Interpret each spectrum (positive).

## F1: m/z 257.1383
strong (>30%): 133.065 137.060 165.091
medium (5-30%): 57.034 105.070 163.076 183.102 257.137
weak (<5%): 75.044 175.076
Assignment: Composition C13H21O5+; not identified further. Likely class: Phenol ethers. Retention time: 2.1 min.
Peaks: 57.034: C3H5O+; 105.070: C8H9+; 133.065: C9H9O+; 137.060: C8H9O2+; 163.076: C10H11O2+ (C3H10O3 lost); 165.091: C10H13O2+ (C3H8O3 lost); 175.076: C11H11O2+ (C2H10O3 lost); 183.102: C10H15O3+ (C3H6O2 lost); 257.137: precursor

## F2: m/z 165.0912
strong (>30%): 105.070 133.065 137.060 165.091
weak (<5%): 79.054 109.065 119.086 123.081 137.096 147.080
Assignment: Composition C10H13O2+; not identified further. Likely class: Phenols. Retention time: 2.1 min.
Peaks: 79.054: C6H7+ (C4H6O2 lost); 105.070: C8H9+ (C2H4O2 lost); 119.086: C9H11+ (CH2O2 lost); 123.081: C8H11O+ (C2H2O lost); 133.065: C9H9O+ (CH4O lost); 137.060: C8H9O2+ (C2H4 lost); 165.091: precursor

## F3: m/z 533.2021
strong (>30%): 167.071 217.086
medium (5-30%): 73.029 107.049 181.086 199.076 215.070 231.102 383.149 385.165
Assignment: Composition C27H33O11+; not identified further. Retention time: 2.3 min.
Peaks: 73.029: C3H5O2+; 107.049: C7H7O+; 167.071: C9H11O3+; 181.086: C10H13O3+; 199.076: C13H11O2+; 215.070: C13H11O3+; 217.086: C13H13O3+; 231.102: C14H15O3+; 383.149: C22H23O6+; 385.165: C22H25O6+

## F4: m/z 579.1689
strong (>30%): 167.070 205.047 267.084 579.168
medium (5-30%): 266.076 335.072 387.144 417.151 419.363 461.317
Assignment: Likely formula C25H32O14 ([M+Na]+, ion C25H32NaO14+). Retention time: 2.3 min.
Peaks: 167.070: C9H11O3+; 205.047: C9H10NaO4+; 266.076: C11H15NaO6+•; 267.084: C11H16NaO6+; 387.144: C21H23O7+; 579.168: precursor
Structure candidates for C25H32O14 [M+Na]+, most likely first: COc1cc(C(=O)OCC2OC(Oc3c(OC)cc(C(O)C(O)CO)cc3OC)C(O)C(O)C2O)ccc1O (in silico), p=13%; other, p=87%

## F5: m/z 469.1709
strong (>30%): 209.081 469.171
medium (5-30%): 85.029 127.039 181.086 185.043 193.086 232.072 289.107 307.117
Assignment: Composition C22H29O11+; not identified further. This ion alone may not settle the call. Retention time: 2.3 min.
Peaks: 85.029: C4H5O2+; 127.039: C6H7O3+; 181.086: C10H13O3+; 193.086: C11H13O3+; 209.081: C11H13O4+; 289.107: C16H17O5+; 307.117: C16H19O6+; 469.171: precursor

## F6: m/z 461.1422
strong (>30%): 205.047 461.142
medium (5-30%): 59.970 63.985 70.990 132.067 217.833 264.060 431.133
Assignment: Likely formula C21H26O10 ([M+Na]+, ion C21H26NaO10+). Retention time: 2.3 min.
Peaks: 205.047: C9H10NaO4+; 264.060: C11H13NaO6+•; 431.133: C20H24NaO9+ (CH2O lost); 461.142: precursor

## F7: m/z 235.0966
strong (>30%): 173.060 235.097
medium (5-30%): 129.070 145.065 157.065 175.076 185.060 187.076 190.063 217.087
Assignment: Composition C13H15O4+; not identified further. Retention time: 2.4 min.
Peaks: 129.070: C10H9+; 145.065: C10H9O+ (C3H6O3 lost); 157.065: C11H9O+ (C2H6O3 lost); 173.060: C11H9O2+ (C2H6O2 lost); 175.076: C11H11O2+ (C2H4O2 lost); 185.060: C12H9O2+ (CH6O2 lost); 187.076: C12H11O2+ (CH4O2 lost); 190.063: C11H10O3+•; 217.087: C13H13O3+ (H2O lost); 235.097: precursor

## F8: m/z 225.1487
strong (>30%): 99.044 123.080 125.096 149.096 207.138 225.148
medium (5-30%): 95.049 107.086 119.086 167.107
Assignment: Level 3: related to the [M+H-H2O]+ ion of 2-(6-hydroxy-6-methyloctyl)-2H-furan-5-one, CCC(C)(O)CCCCCC1C=CC(=O)O1, with +O (+15.9949 Da). 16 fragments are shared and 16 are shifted. Ion formula C13H21O3+. The scaffold is a hypothesis. Retention time: 2.6 min.
Peaks: 95.049: C6H7O+; 99.044: C5H7O2+; 107.086: C8H11+; 119.086: C9H11+; 123.080: C8H11O+; 125.096: C8H13O+; 149.096: C10H13O+ (C3H8O2 lost); 167.107: C10H15O2+ (C3H6O lost); 207.138: C13H19O2+ (H2O lost); 225.148: precursor

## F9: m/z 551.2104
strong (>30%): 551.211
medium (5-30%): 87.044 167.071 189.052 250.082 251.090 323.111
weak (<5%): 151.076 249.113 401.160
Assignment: Likely formula C25H36O12 ([M+Na]+, ion C25H36NaO12+). Retention time: 2.7 min.
Peaks: 87.044: C4H7O2+; 151.076: C9H11O2+; 167.071: C9H11O3+; 189.052: C9H10NaO3+; 249.113: C14H17O4+; 250.082: C11H15NaO5+•; 251.090: C11H16NaO5+; 323.111: C14H20NaO7+; 401.160: C22H25O7+; 551.211: precursor
Structure candidates for C25H36O12 [M+Na]+, most likely first: COc1cc(C(O)C(CO)Oc2c(OC)cc(CC(O)CO)cc2OC)cc(OC)c1OC(CO)CO (in silico), p=13%; other, p=87%

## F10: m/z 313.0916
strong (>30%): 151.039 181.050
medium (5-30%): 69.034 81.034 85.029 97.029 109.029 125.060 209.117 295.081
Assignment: Composition C14H17O8+; not identified further. Retention time: 2.8 min.
Peaks: 69.034: C4H5O+; 81.034: C5H5O+; 85.029: C4H5O2+; 97.029: C5H5O2+; 109.029: C6H5O2+; 125.060: C7H9O2+; 151.039: C8H7O3+; 181.050: C9H9O4+; 295.081: C14H15O7+ (H2O lost)

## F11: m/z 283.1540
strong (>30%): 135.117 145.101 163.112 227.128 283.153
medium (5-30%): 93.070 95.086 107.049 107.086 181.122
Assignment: Composition C15H23O5+; not identified further. Retention time: 3.3 min.
Peaks: 93.070: C7H9+; 95.086: C7H11+; 107.049: C7H7O+; 107.086: C8H11+; 135.117: C10H15+; 145.101: C11H13+; 163.112: C11H15O+; 181.122: C11H17O2+; 227.128: C12H19O4+ (C3H4O lost); 283.153: precursor

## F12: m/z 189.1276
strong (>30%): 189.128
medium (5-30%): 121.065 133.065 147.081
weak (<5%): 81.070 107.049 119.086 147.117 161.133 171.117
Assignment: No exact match. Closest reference: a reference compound, Cc1ccc2c(c1)C1(C(C)C)CCC2(C)OO1 ([M+H-H2O]+ 215.1430), shifted by -26.0157 (-C2H2). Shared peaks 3, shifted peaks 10. Ion formula C13H17O+. The scaffold is a hypothesis. Retention time: 3.5 min.
Peaks: 81.070: C6H9+; 119.086: C9H11+ (C4H6O lost); 121.065: C8H9O+ (C5H8 lost); 133.065: C9H9O+ (C4H8 lost); 147.081: C10H11O+ (C3H6 lost); 147.117: C11H15+ (C2H2O lost); 161.133: C12H17+ (CO lost); 171.117: C13H15+ (H2O lost); 189.128: precursor

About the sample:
Species: Homo sapiens
MS platform: Q Exactive
Study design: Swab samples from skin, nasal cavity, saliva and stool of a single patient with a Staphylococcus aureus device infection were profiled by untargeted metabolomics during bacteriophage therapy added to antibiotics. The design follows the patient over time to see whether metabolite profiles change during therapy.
Clinical group: Staphylococcus aureus device infection
Method: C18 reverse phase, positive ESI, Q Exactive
Treatment: bacteriophage therapy with antibiotics
Material: skin swab
Time: day 33
Extract: ethanol-water (1:1)
Dataset: Bacteriophage
